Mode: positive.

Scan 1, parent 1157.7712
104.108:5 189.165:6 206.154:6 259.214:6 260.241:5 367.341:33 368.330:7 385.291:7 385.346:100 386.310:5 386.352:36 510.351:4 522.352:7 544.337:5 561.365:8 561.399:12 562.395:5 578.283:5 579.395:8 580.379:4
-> Composition C66H109O16+; not identified further. Likely class: Steroids and steroid derivatives. This ion alone may not settle the call. Observed at 6.9 min.
Peak formulas, by exact mass: m/z 385.346 C27H45O+

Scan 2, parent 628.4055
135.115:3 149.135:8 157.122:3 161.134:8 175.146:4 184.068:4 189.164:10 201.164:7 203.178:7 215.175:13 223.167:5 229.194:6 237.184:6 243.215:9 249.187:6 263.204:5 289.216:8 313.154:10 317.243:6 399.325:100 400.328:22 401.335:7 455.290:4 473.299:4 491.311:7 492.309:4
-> Composition C33H58NO10+; not identified further. This ion alone may not settle the call. Observed at 6.2 min.
Peak formulas, by exact mass: m/z 203.178 C15H23+; m/z 223.167 C14H23O2+; m/z 229.194 C17H25+; m/z 237.184 C15H25O2+; m/z 289.216 C19H29O2+; m/z 399.325 C27H43O2+

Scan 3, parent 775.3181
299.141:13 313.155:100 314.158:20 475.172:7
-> Ion C40H47N4O12+, likely [M+H]+ of C40H46N4O12; structure open. Likely class: Tetrapyrroles and derivatives. Observed at 5.7 min.
Peak formulas, by exact mass: m/z 313.155 C18H21N2O3+

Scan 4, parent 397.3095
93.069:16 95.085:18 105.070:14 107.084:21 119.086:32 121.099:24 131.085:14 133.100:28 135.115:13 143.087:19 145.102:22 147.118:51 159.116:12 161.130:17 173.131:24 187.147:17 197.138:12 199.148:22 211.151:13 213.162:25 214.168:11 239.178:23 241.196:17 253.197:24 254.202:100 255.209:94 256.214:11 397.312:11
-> Composition C27H41O2+; not identified further. Likely class: Steroids and steroid derivatives. Observed at 6.3 min.
Peak formulas, by exact mass: m/z 93.069 C7H9+; m/z 95.085 C7H11+; m/z 105.070 C8H9+; m/z 119.086 C9H11+; m/z 131.085 C10H11+; m/z 159.116 C12H15+; m/z 173.131 C13H17+; m/z 187.147 C14H19+; m/z 199.148 C15H19+; m/z 239.178 C18H23+; m/z 254.202 C19H26+•; m/z 255.209 C19H27+; m/z 397.312 C27H41O2+ precursor

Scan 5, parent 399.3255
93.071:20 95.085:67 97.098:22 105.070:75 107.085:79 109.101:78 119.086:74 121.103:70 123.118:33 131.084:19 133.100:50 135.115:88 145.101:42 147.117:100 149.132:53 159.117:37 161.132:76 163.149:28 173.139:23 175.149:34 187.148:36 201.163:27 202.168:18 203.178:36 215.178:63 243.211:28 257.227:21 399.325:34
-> Composition C27H43O2+; not identified further. Likely class: Steroids and steroid derivatives. May be an in-source fragment. Co-elutes with scan 2, which gives this ion as a fragment: possibly formed in the source. Observed at 6.2 min.
Peak formulas, by exact mass: m/z 95.085 C7H11+; m/z 105.070 C8H9+; m/z 107.085 C8H11+; m/z 109.101 C8H13+; m/z 119.086 C9H11+; m/z 133.100 C10H13+; m/z 145.101 C11H13+; m/z 147.117 C11H15+; m/z 149.132 C11H17+; m/z 159.117 C12H15+; m/z 161.132 C12H17+; m/z 187.148 C14H19+; m/z 201.163 C15H21+; m/z 215.178 C16H23+; m/z 243.211 C18H27+; m/z 399.325 C27H43O2+ precursor

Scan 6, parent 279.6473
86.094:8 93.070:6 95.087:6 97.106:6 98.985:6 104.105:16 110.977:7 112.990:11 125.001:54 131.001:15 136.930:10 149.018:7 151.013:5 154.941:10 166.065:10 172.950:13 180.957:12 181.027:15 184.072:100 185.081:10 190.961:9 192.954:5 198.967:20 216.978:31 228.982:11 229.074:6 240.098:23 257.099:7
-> No annotation. Observed at 6.4 min.

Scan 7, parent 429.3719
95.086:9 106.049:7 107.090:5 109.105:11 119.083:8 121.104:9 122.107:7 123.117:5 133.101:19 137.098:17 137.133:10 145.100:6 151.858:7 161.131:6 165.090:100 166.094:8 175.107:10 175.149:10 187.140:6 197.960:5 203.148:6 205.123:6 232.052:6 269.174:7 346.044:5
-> Composition C29H49O2+; not identified further. Observed at 6.7 min.
Peak formulas, by exact mass: m/z 95.086 C7H11+; m/z 123.117 C9H15+; m/z 133.101 C10H13+; m/z 145.100 C11H13+; m/z 161.131 C12H17+; m/z 165.090 C10H13O2+

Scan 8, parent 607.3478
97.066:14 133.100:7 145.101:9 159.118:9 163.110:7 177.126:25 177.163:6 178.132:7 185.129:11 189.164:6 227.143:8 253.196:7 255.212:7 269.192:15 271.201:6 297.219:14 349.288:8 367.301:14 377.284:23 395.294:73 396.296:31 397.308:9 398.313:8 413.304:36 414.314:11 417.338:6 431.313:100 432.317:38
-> Ion C33H51O10+, likely [M+H]+ of C33H50O10; structure open. Likely class: Steroids and steroid derivatives. Observed at 5.8 min.
Peak formulas, by exact mass: m/z 133.100 C10H13+; m/z 145.101 C11H13+; m/z 163.110 C11H15O+; m/z 177.126 C12H17O+; m/z 177.163 C13H21+; m/z 189.164 C14H21+; m/z 227.143 C16H19O+; m/z 297.219 C21H29O+; m/z 349.288 C26H37+; m/z 377.284 C27H37O+; m/z 395.294 C27H39O2+; m/z 397.308 C27H41O2+; m/z 413.304 C27H41O3+; m/z 431.313 C27H43O4+

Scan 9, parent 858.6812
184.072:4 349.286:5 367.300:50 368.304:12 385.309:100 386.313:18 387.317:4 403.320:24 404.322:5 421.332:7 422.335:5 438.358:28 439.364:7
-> Not annotated. Observed at 6.3 min.

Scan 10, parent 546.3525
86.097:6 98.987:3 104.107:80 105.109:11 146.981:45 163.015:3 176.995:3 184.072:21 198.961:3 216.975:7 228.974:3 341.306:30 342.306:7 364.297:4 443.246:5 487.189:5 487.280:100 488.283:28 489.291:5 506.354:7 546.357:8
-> C26H54NO7P, [M+Na]+: LPC 18:0 or an isomer (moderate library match). Class: lysophosphatidylcholine. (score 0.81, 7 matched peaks). Observed at 7.4 min.
Peak formulas, by exact mass: m/z 104.107 C5H14NO+; m/z 146.981 C2H5NaO4P+; m/z 341.306 C21H41O3+; m/z 487.280 C23H45NaO7P+; m/z 546.357 C26H54NNaO7P+ precursor

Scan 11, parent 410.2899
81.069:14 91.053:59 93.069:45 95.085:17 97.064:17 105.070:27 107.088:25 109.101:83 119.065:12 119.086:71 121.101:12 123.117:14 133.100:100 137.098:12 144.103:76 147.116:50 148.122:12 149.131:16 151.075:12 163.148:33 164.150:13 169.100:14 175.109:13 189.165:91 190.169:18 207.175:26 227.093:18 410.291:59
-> Composition C23H40NO5+; not identified further. Observed at 5.9 min.
Peak formulas, by exact mass: m/z 81.069 C6H9+; m/z 93.069 C7H9+; m/z 95.085 C7H11+; m/z 97.064 C6H9O+; m/z 105.070 C8H9+; m/z 109.101 C8H13+; m/z 119.086 C9H11+; m/z 121.101 C9H13+; m/z 123.117 C9H15+; m/z 133.100 C10H13+; m/z 147.116 C11H15+; m/z 149.131 C11H17+; m/z 151.075 C9H11O2+; m/z 163.148 C12H19+; m/z 169.100 C13H13+; m/z 207.175 C14H23O+; m/z 410.291 C23H40NO5+ precursor

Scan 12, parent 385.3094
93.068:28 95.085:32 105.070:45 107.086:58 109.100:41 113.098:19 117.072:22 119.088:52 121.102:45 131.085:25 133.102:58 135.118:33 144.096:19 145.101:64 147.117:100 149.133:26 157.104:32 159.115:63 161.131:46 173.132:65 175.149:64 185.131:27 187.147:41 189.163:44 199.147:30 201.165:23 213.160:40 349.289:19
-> Composition C26H41O2+; not identified further. Likely class: Steroids and steroid derivatives. Observed at 5.9 min.
Peak formulas, by exact mass: m/z 95.085 C7H11+; m/z 105.070 C8H9+; m/z 107.086 C8H11+; m/z 109.100 C8H13+; m/z 131.085 C10H11+; m/z 145.101 C11H13+; m/z 147.117 C11H15+; m/z 161.131 C12H17+; m/z 173.132 C13H17+; m/z 185.131 C14H17+; m/z 187.147 C14H19+; m/z 189.163 C14H21+; m/z 199.147 C15H19+; m/z 349.289 C26H37+

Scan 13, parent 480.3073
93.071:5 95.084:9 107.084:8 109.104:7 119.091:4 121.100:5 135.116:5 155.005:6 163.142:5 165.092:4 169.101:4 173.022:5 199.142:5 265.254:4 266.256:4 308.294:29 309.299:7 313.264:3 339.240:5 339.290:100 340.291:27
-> lysophosphatidylethanolamine; LPE 18:1; C23H46NO7P; [M+H]+. Observed at 6.7 min.
Peak formulas, by exact mass: m/z 95.084 C7H11+; m/z 121.100 C9H13+; m/z 135.116 C10H15+; m/z 308.294 C20H38NO+; m/z 339.290 C21H39O3+

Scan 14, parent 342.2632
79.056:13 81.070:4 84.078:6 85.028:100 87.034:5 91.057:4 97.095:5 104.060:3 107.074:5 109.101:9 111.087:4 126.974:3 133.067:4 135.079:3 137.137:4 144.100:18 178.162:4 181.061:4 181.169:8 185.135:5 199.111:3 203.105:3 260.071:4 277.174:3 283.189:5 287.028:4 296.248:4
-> Lipid: CAR 12:1 (C19H35NO4, [M+H]+). Observed at 5.6 min.
Peak formulas, by exact mass: m/z 85.028 C4H5O2+; m/z 109.101 C8H13+; m/z 283.189 C16H27O4+

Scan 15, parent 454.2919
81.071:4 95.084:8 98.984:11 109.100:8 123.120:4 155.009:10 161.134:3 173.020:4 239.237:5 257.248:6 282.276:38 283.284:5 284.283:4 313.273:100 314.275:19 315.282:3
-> [M+H]+ of LPE 16:0, C21H44NO7P (rule-based lipid annotation). Observed at 6.6 min.
Peak formulas, by exact mass: m/z 98.984 H4O4P+; m/z 155.009 C3H8O5P+; m/z 239.237 C16H31O+; m/z 313.273 C19H37O3+

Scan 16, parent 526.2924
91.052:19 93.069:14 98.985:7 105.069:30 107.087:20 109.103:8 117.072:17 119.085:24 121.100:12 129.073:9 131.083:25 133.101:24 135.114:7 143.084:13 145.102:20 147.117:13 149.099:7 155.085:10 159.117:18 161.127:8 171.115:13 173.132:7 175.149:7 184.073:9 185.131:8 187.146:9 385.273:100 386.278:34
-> Composition C27H45NO7P+; not identified further. Likely class: Glycerophospholipids. Observed at 6.3 min.
Peak formulas, by exact mass: m/z 93.069 C7H9+; m/z 98.985 H4O4P+; m/z 105.069 C8H9+; m/z 119.085 C9H11+; m/z 121.100 C9H13+; m/z 133.101 C10H13+; m/z 147.117 C11H15+; m/z 155.085 C12H11+; m/z 173.132 C13H17+; m/z 184.073 C5H15NO4P+; m/z 185.131 C14H17+; m/z 385.273 C25H37O3+

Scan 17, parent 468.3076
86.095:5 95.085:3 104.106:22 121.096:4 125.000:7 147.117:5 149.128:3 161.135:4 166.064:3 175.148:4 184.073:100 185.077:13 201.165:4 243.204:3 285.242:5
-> [M+H]+ of LPC 14:0, C22H46NO7P (rule-based lipid annotation). Observed at 6.1 min.
Peak formulas, by exact mass: m/z 86.095 C5H12N+; m/z 104.106 C5H14NO+; m/z 147.117 C11H15+; m/z 184.073 C5H15NO4P+; m/z 285.242 C17H33O3+

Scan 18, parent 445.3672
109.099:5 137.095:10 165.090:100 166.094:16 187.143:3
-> Ion C29H49O3+, likely [M+H]+ of C29H48O3; structure open. Likely class: Prenol lipids. Observed at 6.7 min.
Possible structures for C29H48O3 [M+H]+ (probability): Cc1c(C)c2c(c(C)c1O)CCC(C)(CCCC(C)CCCC(C)CCCC(C)C=O)O2 (in silico), p=0.09; Cc1c(C)c2c(c(C)c1O)CCC(C)(CCCC(C)CCCC(C)CCCC1(C)CO1)O2 (in silico), p=0.04; Cc1c(C)c2c(c(C)c1O)CC(=O)C(C)(CCCC(C)CCCC(C)CCCC(C)C)O2, p=0.03; none of these, p=0.84
Peak formulas, by exact mass: m/z 137.095 C9H13O+; m/z 165.090 C10H13O2+

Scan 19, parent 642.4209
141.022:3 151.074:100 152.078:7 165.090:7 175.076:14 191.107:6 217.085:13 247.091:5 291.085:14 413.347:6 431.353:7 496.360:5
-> Ion C34H60NO10+, likely [M+NH4]+ of C34H56O10; structure open. Likely class: Prenol lipids. Observed at 6.5 min.
Peak formulas, by exact mass: m/z 151.074 C9H11O2+; m/z 165.090 C10H13O2+; m/z 217.085 C13H13O3+; m/z 291.085 C15H15O6+

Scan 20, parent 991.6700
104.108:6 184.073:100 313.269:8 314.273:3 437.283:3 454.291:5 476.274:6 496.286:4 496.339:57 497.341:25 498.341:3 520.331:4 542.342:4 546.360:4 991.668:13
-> Composition C48H101N2O14P2+; not identified further. Likely class: Glycerophospholipids. Observed at 6.6 min.
Peak formulas, by exact mass: m/z 184.073 C5H15NO4P+; m/z 454.291 C21H45NO7P+; m/z 546.360 C28H52NO9+; m/z 991.668 C48H101N2O14P2+ precursor

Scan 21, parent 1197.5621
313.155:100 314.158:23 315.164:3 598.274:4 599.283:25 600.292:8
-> Ion C68H77N8O12+, likely [2M+H]+ of C34H38N4O6; structure open. Likely class: Tetrapyrroles and derivatives. This ion alone may not settle the call. Observed at 7.2 min.
Peak formulas, by exact mass: m/z 313.155 C18H21N2O3+

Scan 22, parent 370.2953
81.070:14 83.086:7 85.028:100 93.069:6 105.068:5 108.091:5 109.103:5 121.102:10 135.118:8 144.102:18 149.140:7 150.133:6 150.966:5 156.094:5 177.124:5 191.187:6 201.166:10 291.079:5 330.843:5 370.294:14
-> Composition C21H40NO4+; not identified further. Observed at 6.3 min.
Peak formulas, by exact mass: m/z 81.070 C6H9+; m/z 83.086 C6H11+; m/z 85.028 C4H5O2+; m/z 93.069 C7H9+; m/z 144.102 C7H14NO2+; m/z 370.294 C21H40NO4+ precursor

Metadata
Sample origin: Mus musculus
Mass spectrometer: maXis
Preparation in this study: Frozen tissue extracted with methanol-water (7:3), sulfadimethoxine internal standard; reverse phase C18 LC, ESI positive, maXis Impact HD QTOF.
Run details: extract: methanol-water (7:3); material: gall bladder; method: C18 reverse phase, ESI positive, maXis Impact HD; treatment: vehicle gavage; health: healthy; background: antibiotic treated (ampicillin, vancomycin, neomycin, metronidazole)
Data set: Antibiotic Mice All Tissue
MassIVE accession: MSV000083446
